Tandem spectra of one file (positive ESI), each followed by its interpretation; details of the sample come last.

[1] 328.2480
55.0548 | 7 C4H7+; 57.0705 | 7 C4H9+; 67.0546 | 19 C5H7+; 69.0704 | 21 C5H9+; 73.0288 | 7 C3H5O2+; 81.0699 | 36 C6H9+; 83.0858 | 15 C6H11+; 85.0649 | 7 C5H9O+; 89.0597 | 34; 93.0700 | 24 C7H9+; 95.0491 | 13 C6H7O+; 95.0855 | 44 C7H11+; 97.0646 | 13 C6H9O+; 97.1013 | 8 C7H13+; 107.0855 | 25 C8H11+; 109.0649 | 45 C7H9O+; 109.1014 | 19 C8H13+; 111.0806 | 12 C7H11O+; 113.0598 | 17 C6H9O2+; 119.0859 | 8 C9H11+; 121.1012 | 21 C9H13+; 123.0807 | 18 C8H11O+; 123.1170 | 20 C9H15+; 127.0756 | 7 C7H11O2+; 133.0862 | 22; 133.1014 | 20 C10H13+; 135.1170 | 12 C10H15+; 137.0967 | 7 C9H13O+; 149.0966 | 14 C10H13O+; 159.1172 | 7 C12H15+; 173.1332 | 15 C13H17+; 247.1700 | 16 C16H23O2+; 265.1799 | 100 C16H25O3+; 265.2106 | 7; 291.1946 | 7; 293.2117 | 7 C18H29O3+
Which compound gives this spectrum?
Ion formula C18H34NO4+; adduct and structure open. Eluted at 206 s.

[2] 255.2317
55.0548 | 13 C4H7+; 57.0704 | 12 C4H9+; 67.0546 | 43 C5H7+; 69.0702 | 29 C5H9+; 79.0545 | 11 C6H7+; 81.0700 | 100 C6H9+; 83.0857 | 28 C6H11+; 85.0650 | 9 C5H9O+; 93.0699 | 21 C7H9+; 95.0856 | 82 C7H11+; 97.0651 | 11 C6H9O+; 97.1012 | 21 C7H13+; 107.0858 | 22 C8H11+; 109.1013 | 45 C8H13+; 111.0807 | 7 C7H11O+; 119.0854 | 4 C9H11+; 121.1014 | 35 C9H13+; 123.1169 | 31 C9H15+; 135.1167 | 24 C10H15+; 137.1327 | 14 C10H17+; 139.1121 | 8 C9H15O+; 149.1326 | 12; 151.1484 | 8 C11H19+; 163.1485 | 5; 195.1379 | 41; 223.1697 | 8; 232.9282 | 7; 237.1852 | 8; 255.2338 | 6 precursor
Identity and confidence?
Ion formula C16H31O2+; adduct and structure open. Eluted at 208 s.

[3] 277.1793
67.0546 | 5 C5H7+; 81.0700 | 17 C6H9+; 93.0698 | 7 C7H9+; 95.0857 | 6 C7H11+; 107.0852 | 6 C8H11+; 109.0649 | 6 C7H9O+; 109.1011 | 5 C8H13+; 111.0441 | 13 C6H7O2+; 119.0853 | 4 C9H11+; 121.1013 | 9 C9H13+; 133.1013 | 7 C10H13+; 135.1167 | 7 C10H15+; 137.0598 | 100 C8H9O2+; 147.1167 | 7 C11H15+; 149.1325 | 6 C11H17+; 161.0967 | 6 C11H13O+; 175.1118 | 5 C12H15O+; 203.1790 | 7 C15H23+; 231.1745 | 9 C16H23O+; 277.1791 | 15 precursor
What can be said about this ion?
Ion formula C17H25O3+; adduct and structure open. Eluted at 209 s.

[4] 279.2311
55.0548 | 9 C4H7+; 57.0703 | 18 C4H9+; 67.0546 | 62 C5H7+; 69.0703 | 27 C5H9+; 71.0858 | 23 C5H11+; 79.0545 | 15 C6H7+; 80.9480 | 9; 81.0700 | 100 C6H9+; 83.0859 | 14 C6H11+; 85.0649 | 14 C5H9O+; 91.0545 | 12 C7H7+; 93.0699 | 27 C7H9+; 95.0856 | 96 C7H11+; 97.0649 | 9 C6H9O+; 97.1013 | 13 C7H13+; 99.0805 | 21 C6H11O+; 105.0699 | 14 C8H9+; 107.0857 | 17 C8H11+; 109.1013 | 63 C8H13+; 119.0856 | 17 C9H11+; 121.1014 | 22 C9H13+; 123.1169 | 41 C9H15+; 131.0854 | 9 C10H11+; 133.1015 | 10 C10H13+; 135.1169 | 18 C10H15+; 137.0964 | 10 C9H13O+; 137.1329 | 11 C10H17+; 145.1012 | 12 C11H13+; 147.1170 | 15 C11H15+; 149.0236 | 18; 149.0963 | 9 C10H13O+; 149.1328 | 9 C11H17+; 159.1174 | 10; 223.1119 | 14; 261.2211 | 12 C18H29O+; 279.2317 | 48 precursor
Best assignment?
Ion formula C18H31O2+; adduct and structure open. Class: Fatty Acyls. Eluted at 213 s.

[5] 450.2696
55.0547 | 7 C4H7+; 59.0496 | 13 C3H7O+; 69.0338 | 68 C4H5O+; 83.0493 | 100 C5H7O+; 87.0442 | 20 C4H7O2+; 101.0598 | 71 C5H9O2+; 109.1017 | 4 C8H13+; 115.0754 | 27 C6H11O2+; 119.0703 | 23 C5H11O3+; 133.0864 | 6 C6H13O3+; 155.0707 | 11 C8H11O3+; 169.0861 | 38 C9H13O3+; 173.0821 | 5; 183.1023 | 6 C10H15O3+; 187.0967 | 24 C9H15O4+; 201.1123 | 21 C10H17O4+; 205.1077 | 8 C9H17O5+; 219.1226 | 25 C10H19O5+; 273.1333 | 8 C13H21O6+; 287.1478 | 9 C14H23O6+; 305.1586 | 14 C14H25O7+; 319.1751 | 5 C15H27O7+; 450.2674 | 11 precursor
What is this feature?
Ion C21H40NO9+, likely [M+NH4]+ of C21H36O9; structure open. Class: Carboxylic acids and derivatives. Eluted at 214 s.

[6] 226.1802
55.0547 | 13 C4H7+; 57.0703 | 13 C4H9+; 67.0545 | 18 C5H7+; 69.0703 | 16 C5H9+; 79.0544 | 13 C6H7+; 81.0700 | 43 C6H9+; 83.0856 | 31 C6H11+; 84.9597 | 8; 90.9768 | 11; 91.0543 | 12; 93.0699 | 16 C7H9+; 95.0855 | 35 C7H11+; 97.0648 | 10 C6H9O+; 97.1010 | 19 C7H13+; 100.0757 | 4 C5H10NO+; 105.0698 | 4; 107.0854 | 23 C8H11+; 109.1012 | 8 C8H13+; 111.0804 | 8 C7H11O+; 114.0915 | 9 C6H12NO+; 121.1013 | 20 C9H13+; 131.0857 | 8; 133.1015 | 6; 135.1172 | 5 C10H15+; 142.9983 | 4; 149.1324 | 4; 161.9690 | 8; 162.0075 | 11; 163.1483 | 34 C12H19+; 173.1325 | 8; 180.1747 | 65 C12H22N+; 181.1590 | 10 C12H21O+; 184.0247 | 13; 198.1849 | 11; 208.1698 | 10; 226.1803 | 100 precursor
Identity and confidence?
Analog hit: FA 13:1;O2 | [M+H-H2O]+ | delta -0.9840 | +HN -O. Ion formula C13H24NO2+. Reads as O replaced by NH (such as acid to amide). The link is tentative. Eluted at 215 s.

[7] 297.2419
67.0546 | 9 C5H7+; 69.0338 | 4 C4H5O+; 69.0702 | 5 C5H9+; 81.0700 | 12 C6H9+; 83.0856 | 4 C6H11+; 93.0699 | 6 C7H9+; 95.0855 | 16 C7H11+; 105.0699 | 5 C8H9+; 107.0857 | 7 C8H11+; 109.1012 | 9 C8H13+; 113.0964 | 5 C7H13O+; 121.1014 | 6 C9H13+; 133.0649 | 100 C9H9O+; 134.0684 | 9; 135.1173 | 6 C10H15+; 279.2318 | 8 C18H31O2+
What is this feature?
Ion formula C18H33O3+; adduct and structure open. Eluted at 216 s.

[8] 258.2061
57.0703 | 4 C4H9+; 69.0702 | 4 C5H9+; 81.0700 | 12 C6H9+; 83.0855 | 10 C6H11+; 93.0699 | 5 C7H9+; 95.0855 | 12 C7H11+; 97.1012 | 8 C7H13+; 107.0855 | 10 C8H11+; 119.0493 | 5 C8H7O+; 121.1009 | 7 C9H13+; 163.1482 | 22 C12H19+; 173.1327 | 9 C13H17+; 180.1747 | 21 C12H22N+; 181.1586 | 9 C12H21O+; 226.1803 | 100 C13H24NO2+; 227.1841 | 5
Which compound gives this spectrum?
Ion C14H28NO3+, likely [M+H]+ of C14H27NO3; structure open. Class: Fatty Acyls. Eluted at 216 s.
Ranked candidates for C14H27NO3 [M+H]+: 0.09 COC(=O)CCCCCCCCCCCC(N)=O (in silico); 0.03 14-amino-14-oxotetradecanoic acid, NC(=O)CCCCCCCCCCCCC(=O)O (in silico); 0.88 other

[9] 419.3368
55.0548 | 12 C4H7+; 57.0704 | 66 C4H9+; 67.0545 | 46 C5H7+; 69.0702 | 36 C5H9+; 71.0493 | 19 C4H7O+; 71.0858 | 20 C5H11+; 79.0545 | 18 C6H7+; 81.0700 | 71 C6H9+; 83.0857 | 36 C6H11+; 91.0540 | 10 C7H7+; 93.0700 | 30 C7H9+; 95.0856 | 73 C7H11+; 97.0649 | 17 C6H9O+; 97.1010 | 19 C7H13+; 99.0443 | 11 C5H7O2+; 105.0699 | 26 C8H9+; 107.0854 | 43 C8H11+; 109.1013 | 61 C8H13+; 119.0859 | 17 C9H11+; 121.1013 | 51 C9H13+; 123.1166 | 26 C9H15+; 127.1118 | 21 C8H15O+; 131.0857 | 17 C10H11+; 133.1012 | 24 C10H13+; 135.1169 | 53 C10H15+; 136.0620 | 28; 145.1013 | 18 C11H13+; 147.1167 | 11 C11H15+; 149.1326 | 27 C11H17+; 161.1319 | 10 C12H17+; 163.1478 | 11 C12H19+; 217.1429 | 12 C11H21O4+; 329.2839 | 23 C23H37O+; 347.2947 | 100 C23H39O2+; 348.2976 | 11; 365.3045 | 83 C23H41O3+
Annotation?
Ion C23H47O6+, likely [M+H]+ of C23H46O6; structure open. Class: Fatty Acyls. Eluted at 216 s.
Ranked candidates for C23H46O6 [M+H]+: 0.11 9,10,12,13-tetrahydroxytricosanoic acid, CCCCCCCCCCC(O)C(O)CC(O)C(O)CCCCCCCC(=O)O; 0.07 CCCCCCCC(O)C(O)CCC(O)C(O)CCCCCCCCCC(=O)O (in silico); 0.82 other

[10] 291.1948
67.0546 | 6 C5H7+; 71.0494 | 5 C4H7O+; 95.0856 | 7 C7H11+; 106.0864 | 4; 109.1013 | 100 C8H13+; 127.1118 | 15 C8H15O+; 137.0961 | 14 C9H13O+; 213.1637 | 4 C16H21+; 291.1940 | 8 precursor
What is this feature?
Ion formula C18H27O3+; adduct and structure open. Eluted at 218 s.

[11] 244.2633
57.0703 | 13 C4H9+; 62.0605 | 22 C2H8NO+; 71.0858 | 10 C5H11+; 85.1013 | 6 C6H13+; 244.2634 | 100 precursor
Best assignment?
Ion C15H34NO+, likely [M+H]+ of C15H33NO; structure open. Eluted at 220 s.
Ranked candidates for C15H33NO [M+H]+: 0.16 2-(tridecan-2-ylamino)ethanol, CCCCCCCCCCCC(C)NCCO; 0.84 other

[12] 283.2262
67.0546 | 55 C5H7+; 69.0702 | 22 C5H9+; 71.0494 | 24 C4H7O+; 71.0858 | 49 C5H11+; 79.0543 | 19 C6H7+; 81.0700 | 89 C6H9+; 83.0856 | 22 C6H11+; 85.0649 | 16 C5H9O+; 89.0598 | 22; 93.0699 | 32 C7H9+; 95.0855 | 100 C7H11+; 97.1012 | 14 C7H13+; 99.0805 | 49 C6H11O+; 107.0854 | 24 C8H11+; 109.1012 | 67 C8H13+; 111.0806 | 14 C7H11O+; 119.0855 | 20 C9H11+; 121.1012 | 37 C9H13+; 123.1169 | 28 C9H15+; 131.0855 | 19 C10H11+; 133.1012 | 17 C10H13+; 135.1169 | 27 C10H15+; 145.1013 | 18 C11H13+; 147.1170 | 25 C11H15+; 149.0961 | 30 C10H13O+; 149.1325 | 17 C11H17+; 151.1119 | 32 C10H15O+; 159.1167 | 14; 161.1324 | 15; 215.1796 | 25 C16H23+; 219.1746 | 60 C15H23O+; 233.1904 | 20 C16H25O+; 247.1694 | 25; 251.2005 | 35 C16H27O2+; 265.1796 | 80; 265.2158 | 16 C17H29O2+
Identity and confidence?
Ion formula C17H31O3+; adduct and structure open. Eluted at 220 s.

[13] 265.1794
55.0548 | 11 C4H7+; 57.0704 | 10 C4H9+; 67.0546 | 51 C5H7+; 69.0702 | 19 C5H9+; 79.0543 | 44 C6H7+; 81.0700 | 66 C6H9+; 83.0857 | 14 C6H11+; 93.0697 | 30 C7H9+; 95.0492 | 29 C6H7O+; 95.0856 | 62 C7H11+; 105.0700 | 11 C8H9+; 107.0859 | 17 C8H11+; 109.0650 | 12 C7H9O+; 109.1012 | 48 C8H13+; 111.0441 | 82 C6H7O2+; 119.0856 | 14 C9H11+; 121.1013 | 32 C9H13+; 123.0804 | 16 C8H11O+; 123.1167 | 21 C9H15+; 125.0962 | 20 C8H13O+; 131.0858 | 20 C10H11+; 133.1012 | 17 C10H13+; 135.0806 | 15 C9H11O+; 135.1166 | 19 C10H15+; 145.1013 | 21 C11H13+; 149.0966 | 20 C10H13O+; 151.1122 | 14 C10H15O+; 159.1170 | 10 C12H15+; 163.1116 | 28 C11H15O+; 181.1223 | 24 C11H17O2+; 201.1636 | 16 C15H21+; 215.1801 | 13; 219.1742 | 43 C15H23O+; 247.1691 | 33 C16H23O2+; 248.0663 | 14; 265.1798 | 100 precursor
Which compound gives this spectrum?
Ion formula C16H25O3+; adduct and structure open. Possibly an in-source product of scan 12. Eluted at 222 s.

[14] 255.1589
55.0547 | 5 C4H7+; 67.0545 | 7 C5H7+; 69.0701 | 7 C5H9+; 79.0544 | 5 C6H7+; 81.0700 | 13 C6H9+; 93.0699 | 17 C7H9+; 95.0855 | 11 C7H11+; 97.1012 | 6 C7H13+; 107.0491 | 5 C7H7O+; 107.0855 | 14 C8H11+; 109.1012 | 23 C8H13+; 117.0699 | 6 C9H9+; 121.0648 | 5 C8H9O+; 121.1011 | 10 C9H13+; 125.0597 | 4 C7H9O2+; 133.1012 | 5 C10H13+; 135.0803 | 7 C9H11O+; 135.1168 | 14 C10H15+; 139.0755 | 4 C8H11O2+; 149.1325 | 46 C11H17+; 159.1169 | 17 C12H15+; 177.1274 | 59 C12H17O+; 195.1379 | 16 C12H19O2+; 223.1328 | 7 C13H19O3+; 241.1434 | 100 C13H21O4+; 242.1470 | 6
Annotation?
Ion C14H23O4+, likely [M+H]+ of C14H22O4; structure open. Eluted at 222 s.

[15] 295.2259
57.0340 | 18 C3H5O+; 57.0704 | 34 C4H9+; 67.0546 | 46 C5H7+; 69.0701 | 25 C5H9+; 71.0494 | 43 C4H7O+; 71.0858 | 29 C5H11+; 79.0545 | 33 C6H7+; 81.0700 | 74 C6H9+; 83.0856 | 22 C6H11+; 85.0649 | 30 C5H9O+; 91.0541 | 21 C7H7+; 93.0699 | 51 C7H9+; 95.0855 | 65 C7H11+; 97.1011 | 25 C7H13+; 99.0806 | 29 C6H11O+; 105.0700 | 24 C8H9+; 107.0856 | 47 C8H11+; 109.0646 | 23 C7H9O+; 109.1012 | 37 C8H13+; 119.0856 | 27 C9H11+; 121.1012 | 52 C9H13+; 123.0804 | 36 C8H11O+; 123.1168 | 19 C9H15+; 125.0961 | 23 C8H13O+; 133.1012 | 29 C10H13+; 135.1169 | 40 C10H15+; 137.0963 | 32 C9H13O+; 145.1016 | 17 C11H13+; 147.1166 | 19 C11H15+; 149.1328 | 25 C11H17+; 151.1119 | 27 C10H15O+; 161.1326 | 21 C12H17+; 173.1321 | 24; 259.2054 | 30 C18H27O+; 277.2156 | 100 C18H29O2+; 295.2216 | 41
Identity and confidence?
Ion formula C18H31O3+; adduct and structure open. Eluted at 222 s.

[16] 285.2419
55.0547 | 38 C4H7+; 57.0703 | 24 C4H9+; 67.0546 | 40 C5H7+; 69.0702 | 95 C5H9+; 71.0858 | 13 C5H11+; 79.0544 | 14 C6H7+; 81.0700 | 88 C6H9+; 83.0857 | 73 C6H11+; 91.0543 | 14 C7H7+; 93.0699 | 35 C7H9+; 95.0855 | 100 C7H11+; 97.0648 | 20 C6H9O+; 97.1012 | 79 C7H13+; 99.0804 | 14; 105.0698 | 16 C8H9+; 107.0856 | 30 C8H11+; 109.1012 | 55 C8H13+; 111.1168 | 34 C8H15+; 119.0855 | 28 C9H11+; 121.1012 | 62 C9H13+; 123.1168 | 25 C9H15+; 125.0961 | 15 C8H13O+; 133.1011 | 37 C10H13+; 135.1168 | 64 C10H15+; 137.0962 | 15 C9H13O+; 137.1326 | 17 C10H17+; 139.1118 | 22 C9H15O+; 147.1168 | 37 C11H15+; 149.1324 | 17 C11H17+; 151.1118 | 20 C10H15O+; 151.1481 | 14 C11H19+; 153.1276 | 19 C10H17O+; 161.1326 | 32; 175.1483 | 13; 217.1952 | 70 C16H25+; 235.2056 | 53 C16H27O+
What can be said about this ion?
Level 3: related to the [M+H]+ ion of Methyl 12-hydroxyoctadecanoate, CCCCCCC(O)CCCCCCCCCCC(=O)OC, with -C2H6 (-30.0470 Da). Likely C17H32O3, observed as [M+H]+. Treat the relationship as a lead only. Eluted at 223 s.

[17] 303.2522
55.0547 | 33 C4H7+; 57.0703 | 21 C4H9+; 67.0546 | 40 C5H7+; 69.0702 | 94 C5H9+; 81.0700 | 87 C6H9+; 83.0857 | 76 C6H11+; 91.0543 | 16 C7H7+; 93.0701 | 28 C7H9+; 95.0856 | 100 C7H11+; 97.0647 | 18 C6H9O+; 97.1013 | 92 C7H13+; 99.0805 | 17 C6H11O+; 107.0857 | 33 C8H11+; 109.1011 | 60 C8H13+; 111.0806 | 17 C7H11O+; 111.1169 | 38 C8H15+; 113.0964 | 18 C7H13O+; 119.0856 | 31 C9H11+; 121.1013 | 72 C9H13+; 123.1166 | 39 C9H15+; 125.0962 | 16; 133.1011 | 47 C10H13+; 135.1169 | 71 C10H15+; 137.1327 | 20 C10H17+; 139.1116 | 27; 147.1169 | 43 C11H15+; 149.1326 | 17 C11H17+; 151.1117 | 24 C10H15O+; 153.1275 | 25; 161.1328 | 33 C12H17+; 175.1484 | 21; 179.1431 | 19; 217.1953 | 95 C16H25+; 235.2057 | 92 C16H27O+; 253.2163 | 30; 285.2431 | 17 C17H33O3+
Which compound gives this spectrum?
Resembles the [M+H]+ spectrum of Nephrosteranic acid (CCCCCCCCCCCC1OC(=O)C(C)C1C(=O)O, m/z 299.2217); the precursor differs by +H4. Ion C17H35O4+, neutral C17H34O4. The link is tentative. Eluted at 224 s.

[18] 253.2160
55.0548 | 33 C4H7+; 57.0703 | 35 C4H9+; 67.0546 | 41 C5H7+; 69.0703 | 73 C5H9+; 71.0495 | 21 C4H7O+; 71.0858 | 9 C5H11+; 79.0544 | 20 C6H7+; 81.0700 | 100 C6H9+; 83.0858 | 57 C6H11+; 85.0650 | 27 C5H9O+; 87.0442 | 18 C4H7O2+; 91.0541 | 20 C7H7+; 93.0701 | 40 C7H9+; 95.0856 | 82 C7H11+; 97.1013 | 50 C7H13+; 99.0803 | 15 C6H11O+; 105.0698 | 23 C8H9+; 107.0855 | 29 C8H11+; 109.1012 | 42 C8H13+; 111.1169 | 16 C8H15+; 119.0856 | 38 C9H11+; 121.1012 | 54 C9H13+; 123.0803 | 17 C8H11O+; 123.1169 | 33 C9H15+; 133.1012 | 31 C10H13+; 135.1169 | 52 C10H15+; 137.0961 | 24 C9H13O+; 147.1168 | 32; 149.1325 | 17 C11H17+; 151.1116 | 23 C10H15O+; 161.1325 | 23; 189.1644 | 16 C14H21+; 217.1955 | 46 C16H25+; 235.1695 | 22; 235.2052 | 18 C16H27O+; 253.2172 | 32 precursor
What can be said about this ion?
Ion formula C16H29O2+; adduct and structure open. Class: Fatty Acyls. Eluted at 224 s.

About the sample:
Source given for the study: environmental samples
MS platform: Q Exactive
Study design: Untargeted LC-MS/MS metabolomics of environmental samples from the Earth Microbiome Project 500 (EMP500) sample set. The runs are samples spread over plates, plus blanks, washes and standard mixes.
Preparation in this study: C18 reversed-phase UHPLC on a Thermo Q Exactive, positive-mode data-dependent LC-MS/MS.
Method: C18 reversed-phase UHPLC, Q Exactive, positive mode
Project: EMP 500 Metabolomics
Keywords: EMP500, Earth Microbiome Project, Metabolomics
